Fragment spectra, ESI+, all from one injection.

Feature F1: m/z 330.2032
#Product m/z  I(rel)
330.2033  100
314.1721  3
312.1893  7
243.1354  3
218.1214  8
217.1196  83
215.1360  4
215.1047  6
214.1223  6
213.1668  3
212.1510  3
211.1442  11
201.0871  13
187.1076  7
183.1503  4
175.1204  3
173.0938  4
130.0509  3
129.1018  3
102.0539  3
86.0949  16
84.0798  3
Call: C15H28N3O5+; most likely C15H27N3O5 as [M+H]+. No structure assigned. Estimated probability 0.96. It comes off at 1.9 min.
Peak formulas, by exact mass: 330.2033: C15H28N3O5+ (precursor); 217.1196: C9H17N2O4+ loss of C6H11NO; 215.1047: C9H15N2O4+ loss of C6H13NO; 214.1223: C14H16NO+ loss of CH12N2O4; 211.1442: C11H19N2O2+ loss of C4H9NO3; 201.0871: C8H13N2O4+ loss of C7H15NO; 187.1076: C8H15N2O3+ loss of C7H13NO2; 183.1503: C10H19N2O+ loss of C5H9NO4
Structure candidates for C15H27N3O5 [M+H]+, most likely first: Ile-Pro-Thr, CCC(C)C(N)C(=O)N1CCCC1C(=O)NC(C(=O)O)C(C)O, p=20%; Leu-Pro-Thr, CC(C)CC(N)C(=O)N1CCCC1C(=O)NC(C(=O)O)C(C)O, p=6%; Ile-Thr-Pro, CCC(C)C(N)C(=O)NC(C(=O)N1CCCC1C(=O)O)C(C)O, p=3%; none of these, p=71%

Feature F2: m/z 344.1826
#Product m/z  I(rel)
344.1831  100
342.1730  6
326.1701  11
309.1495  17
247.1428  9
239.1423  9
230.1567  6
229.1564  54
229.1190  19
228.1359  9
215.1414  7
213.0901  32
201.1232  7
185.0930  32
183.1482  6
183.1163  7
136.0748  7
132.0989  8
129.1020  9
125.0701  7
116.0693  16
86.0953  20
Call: C15H26N3O6+; most likely C15H25N3O6 as [M+H]+. No structure assigned. Estimated probability 0.93. It comes off at 2.0 min.
Peak formulas, by exact mass: 344.1831: C15H26N3O6+ (precursor); 326.1701: C15H24N3O5+ loss of H2O; 229.1564: C11H21N2O3+ loss of C4H5NO3; 229.1190: C10H17N2O4+ loss of C5H9NO2; 215.1414: C13H17N3+•; 201.1232: C9H17N2O3+ loss of C6H9NO3; 185.0930: C8H13N2O3+ loss of C7H13NO3; 183.1163: C14H15+ loss of CH11N3O6; 136.0748: C8H10NO+; 129.1020: C6H13N2O+; 125.0701: C6H9N2O+

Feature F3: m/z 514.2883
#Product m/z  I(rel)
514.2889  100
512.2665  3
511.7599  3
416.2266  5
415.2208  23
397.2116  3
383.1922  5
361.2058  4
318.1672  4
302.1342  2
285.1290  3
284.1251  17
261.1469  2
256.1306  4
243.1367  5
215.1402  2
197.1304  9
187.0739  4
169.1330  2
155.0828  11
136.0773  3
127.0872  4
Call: C23H40N5O8+; most likely C23H39N5O8 as [M+H]+. No structure assigned. Estimated probability 0.93. It comes off at 2.4 min.
Peak formulas, by exact mass: 514.2889: C23H40N5O8+ (precursor); 415.2208: C18H31N4O7+ loss of C5H9NO; 383.1922: C17H27N4O6+ loss of C6H13NO2; 318.1672: C13H24N3O6+ loss of C10H16N2O2; 302.1342: C12H20N3O6+; 284.1251: C12H18N3O5+; 256.1306: C11H18N3O4+; 215.1402: C10H19N2O3+; 187.0739: C10H9N3O+•; 169.1330: C9H17N2O+; 155.0828: C7H11N2O2+; 127.0872: C6H11N2O+

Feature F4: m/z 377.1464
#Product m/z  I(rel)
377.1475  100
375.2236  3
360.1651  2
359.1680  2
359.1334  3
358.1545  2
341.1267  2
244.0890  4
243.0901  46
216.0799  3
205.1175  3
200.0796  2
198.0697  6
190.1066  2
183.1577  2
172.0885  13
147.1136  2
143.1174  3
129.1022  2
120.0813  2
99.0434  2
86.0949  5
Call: C17H20N4O6, [M+H]+: Riboflavin or an isomer (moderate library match). OC(C(O)CO)C(O)Cn1c2nc(=O)[nH]c(=O)c-2nc2cc(C)c(C)cc21. Belongs to Organoheterocyclic compounds / Pteridines and derivatives. It comes off at 2.4 min.
Peak formulas, by exact mass: 377.1475: C17H21N4O6+ (precursor); 359.1334: C17H19N4O5+ loss of H2O; 341.1267: C17H17N4O4+ loss of 2 H2O; 243.0901: C14H13NO3+•; 99.0434: C5H7O2+

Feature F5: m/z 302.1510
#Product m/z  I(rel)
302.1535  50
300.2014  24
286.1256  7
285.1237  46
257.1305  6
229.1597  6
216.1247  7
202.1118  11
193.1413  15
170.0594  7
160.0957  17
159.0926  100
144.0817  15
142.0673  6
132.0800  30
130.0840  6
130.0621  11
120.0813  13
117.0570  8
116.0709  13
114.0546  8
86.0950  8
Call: Ion formula C16H20N3O3+; adduct and structure open. Likely class: Carboxylic acids and derivatives. Estimated probability 1.00. It comes off at 2.5 min.
Peak formulas, by exact mass: 302.1535: C16H20N3O3+ (precursor); 285.1237: C16H17N2O3+ loss of NH3; 257.1305: C15H17N2O2+ loss of CH3NO; 202.1118: C12H14N2O+•; 170.0594: C11H8NO+ loss of C5H12N2O2; 159.0926: C10H11N2+ loss of C6H9NO3; 144.0817: C10H10N+ loss of C6H10N2O3; 132.0800: C9H10N+ loss of C7H10N2O3; 130.0621: C4H8N3O2+ loss of C12H12O; 120.0813: C8H10N+ loss of C8H10N2O3; 116.0709: C5H10NO2+ loss of C11H10N2O; 114.0546: C5H8NO2+ loss of C11H12N2O

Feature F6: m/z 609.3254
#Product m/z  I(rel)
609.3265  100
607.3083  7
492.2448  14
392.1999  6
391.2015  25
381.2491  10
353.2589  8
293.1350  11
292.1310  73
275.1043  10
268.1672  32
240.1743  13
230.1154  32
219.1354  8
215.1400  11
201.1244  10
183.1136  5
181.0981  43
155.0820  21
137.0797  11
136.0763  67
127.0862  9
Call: C28H45N6O9+; most likely C28H44N6O9 as [M+H]+. No structure assigned. Estimated probability 0.96. It comes off at 2.6 min.
Peak formulas, by exact mass: 609.3265: C28H45N6O9+ (precursor); 492.2448: C23H34N5O7+ loss of C5H11NO2; 391.2015: C21H29NO6+•; 353.2589: C23H33N2O+; 292.1310: C14H18N3O4+; 268.1672: C13H22N3O3+; 240.1743: C17H22N+; 215.1400: C10H19N2O3+; 201.1244: C9H17N2O3+; 183.1136: C9H15N2O2+; 181.0981: C9H13N2O2+; 155.0820: C7H11N2O2+; 136.0763: C8H10NO+; 127.0862: C6H11N2O+
Structure candidates for C28H44N6O9 [M+H]+, most likely first: CC(C)C(NC(=O)C(NC(=O)C(NC(=O)C(CCC(N)=O)NC(=O)C(N)Cc1ccc(O)cc1)C(C)C)C(C)O)C(=O)O (in silico), p=9%; CC(C)C(NC(=O)C(CCC(N)=O)NC(=O)C(N)Cc1ccc(O)cc1)C(=O)NC(C(=O)NC(C(=O)O)C(C)O)C(C)C (in silico), p=3%; none of these, p=88%

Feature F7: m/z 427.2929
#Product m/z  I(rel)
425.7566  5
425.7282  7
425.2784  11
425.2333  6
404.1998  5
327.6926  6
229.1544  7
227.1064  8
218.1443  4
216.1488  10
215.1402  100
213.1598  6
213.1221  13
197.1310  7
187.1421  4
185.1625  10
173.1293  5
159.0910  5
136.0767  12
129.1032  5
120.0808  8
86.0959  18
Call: C21H39N4O5+; most likely C21H38N4O5 as [M+H]+. No structure assigned. Likely class: Polypeptides. Estimated probability 0.93. It comes off at 2.7 min.
Peak formulas, by exact mass: 229.1544: C11H21N2O3+ loss of C10H18N2O2; 227.1064: C15H15O2+; 216.1488: C13H18N3+; 215.1402: C10H19N2O3+; 213.1598: C11H21N2O2+; 173.1293: C8H17N2O2+; 159.0910: C10H11N2+; 136.0767: C8H10NO+; 129.1032: C6H13N2O+; 120.0808: C8H10N+; 86.0959: C5H12N+

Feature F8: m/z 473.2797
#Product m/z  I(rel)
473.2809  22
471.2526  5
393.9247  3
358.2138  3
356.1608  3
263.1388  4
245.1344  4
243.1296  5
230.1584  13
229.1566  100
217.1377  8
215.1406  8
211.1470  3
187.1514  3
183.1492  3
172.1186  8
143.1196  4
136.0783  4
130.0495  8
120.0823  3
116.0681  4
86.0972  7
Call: C25H37N4O5+; most likely C25H36N4O5 as [M+H]+. No structure assigned. Likely class: Polypeptides. Estimated probability 0.94. It comes off at 3.3 min.
Peak formulas, by exact mass: 473.2809: C25H37N4O5+ (precursor); 263.1388: C14H19N2O3+; 229.1566: C11H21N2O3+; 215.1406: C10H19N2O3+; 130.0495: C5H8NO3+; 86.0972: C5H12N+
Structure candidates for C25H36N4O5 [M+H]+, most likely first: CCC(C)C(NC(=O)C1CCCN1C(=O)C(Cc1ccccc1)NC(=O)C1CCCN1)C(=O)O (in silico), p=8%; CC(C)CC(NC(=O)C1CCCN1C(=O)C(Cc1ccccc1)NC(=O)C1CCCN1)C(=O)O (in silico), p=6%; none of these, p=86%

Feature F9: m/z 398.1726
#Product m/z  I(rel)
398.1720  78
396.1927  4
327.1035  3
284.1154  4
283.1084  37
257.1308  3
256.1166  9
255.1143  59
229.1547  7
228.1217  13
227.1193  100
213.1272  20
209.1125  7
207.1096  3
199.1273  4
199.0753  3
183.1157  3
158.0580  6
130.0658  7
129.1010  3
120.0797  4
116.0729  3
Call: C21H24N3O5+; most likely C21H23N3O5 as [M+H]+. No structure assigned. Likely class: Carboxylic acids and derivatives. Estimated probability 0.90. It comes off at 3.6 min.
Peak formulas, by exact mass: 398.1720: C21H24N3O5+ (precursor); 283.1084: C16H15N2O3+ loss of C5H9NO2; 255.1143: C15H15N2O2+ loss of C6H9NO3; 227.1193: C14H15N2O+ loss of C7H9NO4; 213.1272: C15H17O+ loss of C6H7N3O4; 209.1125: C7H17N2O5+ loss of C14H7N; 130.0658: C9H8N+

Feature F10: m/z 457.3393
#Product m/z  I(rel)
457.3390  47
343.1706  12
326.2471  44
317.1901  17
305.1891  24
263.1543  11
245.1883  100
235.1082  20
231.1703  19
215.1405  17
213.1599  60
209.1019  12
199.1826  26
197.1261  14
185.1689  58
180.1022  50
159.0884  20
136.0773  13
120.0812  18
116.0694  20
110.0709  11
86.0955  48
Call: C23H45N4O5+; most likely C23H44N4O5 as [M+H]+. No structure assigned. Estimated probability 0.91. It comes off at 3.6 min.
Peak formulas, by exact mass: 457.3390: C23H45N4O5+ (precursor); 245.1883: C12H25N2O3+; 235.1082: C12H15N2O3+; 231.1703: C11H23N2O3+; 215.1405: C10H19N2O3+; 213.1599: C11H21N2O2+; 197.1261: C5H17N4O4+; 180.1022: C10H14NO2+; 159.0884: C5H11N4O2+; 120.0812: C8H10N+; 110.0709: C5H8N3+; 86.0955: C5H12N+

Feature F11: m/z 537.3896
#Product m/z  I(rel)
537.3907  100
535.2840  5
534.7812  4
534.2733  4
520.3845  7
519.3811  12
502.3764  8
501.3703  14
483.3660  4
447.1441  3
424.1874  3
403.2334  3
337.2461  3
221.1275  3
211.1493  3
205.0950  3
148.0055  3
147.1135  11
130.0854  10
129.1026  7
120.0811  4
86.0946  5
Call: C30H53N2O6+; most likely C30H52N2O6 as [M+H]+. No structure assigned. Likely class: Steroids and steroid derivatives. Estimated probability 0.98. It comes off at 3.9 min.
Peak formulas, by exact mass: 537.3907: C30H53N2O6+ (precursor); 520.3845: C30H52N2O5+•; 519.3811: C30H51N2O5+ loss of H2O; 502.3764: C30H50N2O4+•; 501.3703: C30H49N2O4+ loss of 2 H2O; 483.3660: C28H51O6+ loss of C2H2N2; 221.1275: C12H17N2O2+; 211.1493: C16H19+; 147.1135: C6H15N2O2+; 130.0854: C6H12NO2+; 129.1026: C6H13N2O+; 120.0811: C8H10N+

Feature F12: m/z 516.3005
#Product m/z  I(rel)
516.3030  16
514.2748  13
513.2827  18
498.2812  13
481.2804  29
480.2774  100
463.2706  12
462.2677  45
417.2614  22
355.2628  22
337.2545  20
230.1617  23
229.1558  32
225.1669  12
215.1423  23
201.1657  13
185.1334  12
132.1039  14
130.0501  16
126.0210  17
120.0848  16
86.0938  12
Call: Ion formula C26H46NO7S+; adduct and structure open. Estimated probability 0.98. It comes off at 4.0 min.
Peak formulas, by exact mass: 516.3030: C26H46NO7S+ (precursor); 480.2774: C26H42NO5S+ loss of 2 H2O; 462.2677: C26H40NO4S+ loss of 3 H2O; 417.2614: C25H37O5+ loss of CH9NO2S; 355.2628: C24H35O2+ loss of C2H11NO5S; 225.1669: C14H25S+; 215.1423: C15H19O+; 201.1657: C15H21+; 185.1334: C14H17+; 130.0501: C5H8NO3+; 120.0848: C5H14NS+
Structure candidates for C26H45NO7S [M+H]+, most likely first: taurohyocholic acid, CC(CCC(=O)NCCS(=O)(=O)O)C1CCC2C3C(O)C(O)C4CC(O)CCC4(C)C3CCC12C, p=7%; CC(CCC(=O)NCCS(=O)(=O)O)C1CCC2C3(O)CCC4CC(O)CCC4(C)C3CC(O)C12C, p=7%; none of these, p=86%

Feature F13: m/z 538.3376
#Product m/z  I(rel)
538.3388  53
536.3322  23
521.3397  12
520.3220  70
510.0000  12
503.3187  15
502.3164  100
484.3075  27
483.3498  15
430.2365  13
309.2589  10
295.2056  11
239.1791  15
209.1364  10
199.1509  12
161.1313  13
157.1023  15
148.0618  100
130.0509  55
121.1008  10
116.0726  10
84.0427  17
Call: Ion formula C29H48NO8+; adduct and structure open. Estimated probability 0.98. It comes off at 4.5 min.
Peak formulas, by exact mass: 538.3388: C29H48NO8+ (precursor); 521.3397: C29H47NO7+•; 502.3164: C29H44NO6+ loss of 2 H2O; 484.3075: C29H42NO5+ loss of 3 H2O; 309.2589: C23H33+; 295.2056: C21H27O+; 239.1791: C18H23+; 157.1023: C12H13+; 148.0618: C5H10NO4+; 130.0509: C5H8NO3+; 121.1008: C9H13+

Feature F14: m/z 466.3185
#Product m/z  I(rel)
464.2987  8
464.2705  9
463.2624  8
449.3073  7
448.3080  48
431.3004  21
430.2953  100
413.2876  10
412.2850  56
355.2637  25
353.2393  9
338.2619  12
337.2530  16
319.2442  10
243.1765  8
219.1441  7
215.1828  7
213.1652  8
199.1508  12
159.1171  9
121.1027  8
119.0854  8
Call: [M+H]+ of C26H43NO6. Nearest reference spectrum glycohyocholic acid, CC(CCC(=O)NCC(=O)O)C1CCC2C3C(O)C(O)C4CC(O)CCC4(C)C3CCC12C; the fit is partial, so an isomer is as likely. Ambiguous: glycocholic acid (CC(CCC(=O)NCC(=O)O)C1CCC2C3C(O)CC4CC(O)CCC4(C)C3CC(O)C12C) fits too. Class: Lipids and lipid-like molecules / Steroids and steroid derivatives. It comes off at 4.6 min.
Peak formulas, by exact mass: 448.3080: C26H42NO5+ loss of H2O; 430.2953: C26H40NO4+ loss of 2 H2O; 412.2850: C26H38NO3+ loss of 3 H2O; 355.2637: C24H35O2+ loss of C2H9NO4; 338.2619: C24H34O+•; 337.2530: C24H33O+ loss of C2H11NO5; 319.2442: C24H31+ loss of C2H13NO6

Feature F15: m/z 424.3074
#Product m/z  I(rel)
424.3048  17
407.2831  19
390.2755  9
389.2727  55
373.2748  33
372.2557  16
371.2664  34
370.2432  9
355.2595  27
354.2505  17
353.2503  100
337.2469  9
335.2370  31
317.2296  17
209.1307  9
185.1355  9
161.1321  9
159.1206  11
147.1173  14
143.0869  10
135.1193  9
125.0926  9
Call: Ion formula C24H42NO5+; adduct and structure open. Likely class: Steroids and steroid derivatives. Estimated probability 1.00. It comes off at 5.2 min.
Peak formulas, by exact mass: 407.2831: C24H39O5+ loss of NH3; 372.2557: C23H34NO3+ loss of CH8O2; 353.2503: C24H33O2+ loss of H9NO3; 335.2370: C24H31O+ loss of H11NO4; 161.1321: C12H17+; 147.1173: C11H15+; 143.0869: C11H11+

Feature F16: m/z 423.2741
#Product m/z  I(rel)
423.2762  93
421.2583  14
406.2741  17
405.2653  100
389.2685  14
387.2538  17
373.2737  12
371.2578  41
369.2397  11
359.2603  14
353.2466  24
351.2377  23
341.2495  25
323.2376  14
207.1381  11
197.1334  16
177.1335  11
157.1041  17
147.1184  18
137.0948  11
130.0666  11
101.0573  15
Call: Best ion formula, uncertain: C24H39O6+. Estimated probability 0.80. It comes off at 5.5 min.
Peak formulas, by exact mass: 423.2762: C24H39O6+ (precursor); 406.2741: C24H38O5+•; 405.2653: C24H37O5+ loss of H2O; 387.2538: C24H35O4+ loss of 2 H2O; 359.2603: C23H35O3+ loss of CH2O2 + H2O; 341.2495: C23H33O2+ loss of CH6O4; 323.2376: C23H31O+ loss of CH8O5; 207.1381: C13H19O2+; 197.1334: C15H17+; 147.1184: C11H15+

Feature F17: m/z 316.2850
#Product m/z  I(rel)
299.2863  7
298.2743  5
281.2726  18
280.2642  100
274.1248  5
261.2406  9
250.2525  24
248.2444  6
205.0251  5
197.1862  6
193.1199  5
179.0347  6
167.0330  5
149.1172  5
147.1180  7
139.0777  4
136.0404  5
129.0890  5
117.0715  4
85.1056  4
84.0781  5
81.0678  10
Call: Ion formula C18H38NO3+; adduct and structure open. Estimated probability 0.99. It comes off at 6.0 min.
Peak formulas, by exact mass: 298.2743: C18H36NO2+ loss of H2O; 280.2642: C18H34NO+ loss of 2 H2O; 250.2525: C17H32N+ loss of CH6O3; 149.1172: C7H17O3+ loss of C11H21N; 147.1180: C11H15+ loss of C7H23NO3
Structure candidates, most likely first: FA 18:1+1O, CCCCCCCCC1OC1CCCCCCCC(=O)O as [M+NH4]+, p=26%; CC1NC(CCCCCCCCCCC(O)CO)CCC1O as [M+H]+, p=6%; none of these, p=68%

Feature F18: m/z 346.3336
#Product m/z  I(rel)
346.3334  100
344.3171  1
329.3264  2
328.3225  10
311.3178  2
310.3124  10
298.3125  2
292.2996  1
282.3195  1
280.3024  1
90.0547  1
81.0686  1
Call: C20H44NO3+; most likely C20H43NO3 as [M+H]+. No structure assigned. Estimated probability 0.99. It comes off at 7.6 min.
Peak formulas, by exact mass: 346.3334: C20H44NO3+ (precursor); 328.3225: C20H42NO2+ loss of H2O; 310.3124: C20H40NO+ loss of 2 H2O; 298.3125: C19H40NO+ loss of CH4O2; 292.2996: C20H38N+ loss of 3 H2O; 280.3024: C19H38N+ loss of CH6O3; 90.0547: C3H8NO2+

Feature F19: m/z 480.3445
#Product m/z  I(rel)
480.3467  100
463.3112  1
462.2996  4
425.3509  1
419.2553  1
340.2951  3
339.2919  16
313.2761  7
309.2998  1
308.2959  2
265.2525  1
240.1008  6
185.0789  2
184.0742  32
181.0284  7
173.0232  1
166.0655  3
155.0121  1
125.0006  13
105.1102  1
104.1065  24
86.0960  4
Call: C24H51NO6P+; most likely C24H50NO6P as [M+H]+. No structure assigned. Likely class: Glycerophospholipids. Estimated probability 0.95. It comes off at 7.9 min.
Peak formulas, by exact mass: 480.3467: C24H51NO6P+ (precursor); 339.2919: C21H39O3+ loss of C3H12NO3P; 313.2761: C19H37O3+ loss of C5H14NO3P; 308.2959: C20H38NO+ loss of C4H13O5P; 184.0742: C5H15NO4P+; 125.0006: C2H6O4P+; 104.1065: C5H14NO+; 86.0960: C5H12N+

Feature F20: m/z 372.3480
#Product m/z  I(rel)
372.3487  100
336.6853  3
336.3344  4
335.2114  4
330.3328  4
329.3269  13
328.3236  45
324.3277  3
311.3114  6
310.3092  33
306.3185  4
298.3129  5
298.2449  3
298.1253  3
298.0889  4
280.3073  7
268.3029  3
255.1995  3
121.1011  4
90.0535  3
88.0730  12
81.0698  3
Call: Ion formula C22H46NO3+; adduct and structure open. Estimated probability 0.92. It comes off at 8.3 min.
Peak formulas, by exact mass: 372.3487: C22H46NO3+ (precursor); 328.3236: C20H42NO2+ loss of C2H4O; 324.3277: C21H42NO+ loss of CH4O2; 310.3092: C20H40NO+ loss of C2H6O2; 306.3185: C21H40N+ loss of CH6O3; 298.3129: C19H40NO+ loss of C3H6O2; 121.1011: C9H13+; 81.0698: C6H9+

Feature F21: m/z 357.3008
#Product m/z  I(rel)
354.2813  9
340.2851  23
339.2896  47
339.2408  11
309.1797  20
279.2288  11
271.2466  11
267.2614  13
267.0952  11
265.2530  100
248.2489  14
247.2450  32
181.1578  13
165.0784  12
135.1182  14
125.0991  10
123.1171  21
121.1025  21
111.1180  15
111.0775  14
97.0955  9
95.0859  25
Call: Ion formula C21H41O4+; adduct and structure open. Estimated probability 1.00. It comes off at 8.3 min.
Peak formulas, by exact mass: 339.2896: C21H39O3+ loss of H2O; 265.2530: C18H33O+ loss of C3H8O3; 181.1578: C12H21O+ loss of C9H20O3; 135.1182: C10H15+; 123.1171: C9H15+; 121.1025: C9H13+; 111.1180: C8H15+; 95.0859: C7H11+

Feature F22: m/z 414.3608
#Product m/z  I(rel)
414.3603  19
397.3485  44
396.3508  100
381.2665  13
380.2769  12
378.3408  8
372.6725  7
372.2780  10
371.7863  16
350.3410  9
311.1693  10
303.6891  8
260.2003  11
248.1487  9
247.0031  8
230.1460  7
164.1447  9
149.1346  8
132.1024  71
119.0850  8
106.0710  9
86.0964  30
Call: Ion formula C24H48NO4+; adduct and structure open. Estimated probability 0.93. It comes off at 8.7 min.
Peak formulas, by exact mass: 414.3603: C24H48NO4+ (precursor); 396.3508: C24H46NO3+ loss of H2O; 350.3410: C23H44NO+ loss of CH2O2 + H2O; 164.1447: C11H18N+; 132.1024: C6H14NO2+; 119.0850: C9H11+; 86.0964: C5H12N+

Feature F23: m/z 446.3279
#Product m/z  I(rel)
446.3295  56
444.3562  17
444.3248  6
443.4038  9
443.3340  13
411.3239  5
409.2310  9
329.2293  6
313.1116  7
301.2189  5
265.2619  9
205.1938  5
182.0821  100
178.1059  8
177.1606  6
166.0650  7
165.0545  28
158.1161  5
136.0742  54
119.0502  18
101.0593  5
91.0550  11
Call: Ion formula C27H44NO4+; adduct and structure open. Likely class: Carboxylic acids and derivatives. Estimated probability 0.99. It comes off at 9.4 min.
Peak formulas, by exact mass: 446.3295: C27H44NO4+ (precursor); 329.2293: C25H29+ loss of C2H15NO4; 301.2189: C20H29O2+ loss of C7H15NO2; 182.0821: C9H12NO3+; 166.0650: C12H8N+; 165.0545: C9H9O3+; 119.0502: C8H7O+; 101.0593: C5H9O2+; 91.0550: C7H7+

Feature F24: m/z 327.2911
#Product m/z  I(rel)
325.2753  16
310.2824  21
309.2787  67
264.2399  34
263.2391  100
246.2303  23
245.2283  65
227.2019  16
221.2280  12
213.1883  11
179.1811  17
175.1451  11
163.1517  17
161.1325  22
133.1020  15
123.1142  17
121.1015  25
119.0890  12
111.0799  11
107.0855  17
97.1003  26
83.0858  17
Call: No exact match. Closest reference: MG 18:2 ([M+H]+ 355.2843), shifted by -27.9949 (-CO). Formula C20H38O3, [M+H]+. Treat the relationship as a lead only. It comes off at 9.9 min.
Peak formulas, by exact mass: 309.2787: C20H37O2+ loss of H2O; 263.2391: C18H31O+ loss of C2H8O2; 245.2283: C18H29+ loss of C2H10O3; 221.2280: C16H29+ loss of C4H10O3; 179.1811: C13H23+ loss of C7H16O3; 161.1325: C12H17+ loss of C8H22O3; 133.1020: C10H13+ loss of C10H26O3; 121.1015: C9H13+; 111.0799: C7H11O+; 107.0855: C8H11+; 97.1003: C7H13+; 83.0858: C6H11+

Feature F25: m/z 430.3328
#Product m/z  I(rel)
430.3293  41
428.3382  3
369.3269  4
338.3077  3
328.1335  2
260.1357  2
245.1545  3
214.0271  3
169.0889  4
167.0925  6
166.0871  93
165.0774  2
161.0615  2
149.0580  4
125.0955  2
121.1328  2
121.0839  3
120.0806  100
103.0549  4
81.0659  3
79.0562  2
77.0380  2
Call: C27H44NO3+; most likely C27H43NO3 as [M+H]+. No structure assigned. Likely class: Carboxylic acids and derivatives. Estimated probability 0.96. It comes off at 10.5 min.
Peak formulas, by exact mass: 430.3293: C27H44NO3+ (precursor); 166.0871: C9H12NO2+; 120.0806: C8H10N+

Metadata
Sample origin: Mus musculus
Acquired on: maXis
Preparation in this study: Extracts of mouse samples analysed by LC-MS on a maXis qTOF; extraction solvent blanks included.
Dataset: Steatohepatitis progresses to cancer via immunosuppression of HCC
